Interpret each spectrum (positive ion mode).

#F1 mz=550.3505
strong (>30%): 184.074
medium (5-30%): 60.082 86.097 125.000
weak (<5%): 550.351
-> Composition C27H53NO8P+; not identified further. Class: Glycerophospholipids. RT = 1.8 min CE 40.
Assigned peaks: m/z 550.351 precursor | m/z 184.074 C5H15NO4P+ | m/z 125.000 C2H6O4P+ | m/z 86.097 C5H12N+ | m/z 60.082 C3H10N+

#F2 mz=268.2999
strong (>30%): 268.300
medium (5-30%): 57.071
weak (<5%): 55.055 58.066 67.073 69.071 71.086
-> Composition C18H38N+; not identified further. Class: Organonitrogen compounds. RT = 1.8 min CE 40.
Ranked candidates for C18H37N [M+H]+: 0.13 N,N-dimethylhexadec-4-en-1-amine, CCCCCCCCCCCC=CCCCN(C)C | 0.87 not listed
Assigned peaks: m/z 268.300 precursor | m/z 71.086 C5H11+ | m/z 69.071 C5H9+ | m/z 58.066 C3H8N+ | m/z 57.071 C4H9+ | m/z 55.055 C4H7+

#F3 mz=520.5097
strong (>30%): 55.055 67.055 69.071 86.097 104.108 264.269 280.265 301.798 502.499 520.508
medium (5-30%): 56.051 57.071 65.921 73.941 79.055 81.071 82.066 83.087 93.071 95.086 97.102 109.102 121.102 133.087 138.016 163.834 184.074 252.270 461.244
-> [M+H-H2O]+ of Cer 18:1;O2/16:0, C34H67NO3 (rule-based lipid annotation). Double-bond positions are not determined. RT = 1.8 min CE 40.
Assigned peaks: m/z 520.508 precursor | m/z 280.265 C18H34NO+ | m/z 252.270 C17H34N+ | m/z 121.102 C9H13+ | m/z 109.102 C8H13+ | m/z 97.102 C7H13+ | m/z 95.086 C7H11+ | m/z 93.071 C7H9+ | m/z 83.087 C6H11+ | m/z 82.066 C5H8N+ | m/z 81.071 C6H9+ | m/z 79.055 C6H7+ | m/z 69.071 C5H9+ | m/z 67.055 C5H7+ | m/z 57.071 C4H9+ | m/z 56.051 C3H6N+ | m/z 55.055 C4H7+

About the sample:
Organism: Homo sapiens; Rickettsia parkeri
Mass spectrometer: Thermo Q Exactive HF hybrid Orbitrap
Study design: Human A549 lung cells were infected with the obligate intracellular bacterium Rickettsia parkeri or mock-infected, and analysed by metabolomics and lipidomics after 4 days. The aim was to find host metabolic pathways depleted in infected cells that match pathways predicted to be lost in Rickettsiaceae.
Material: A549 cells
Strain: A549
Time: 4 days
Treatment: Rickettsia parkeri infection
Data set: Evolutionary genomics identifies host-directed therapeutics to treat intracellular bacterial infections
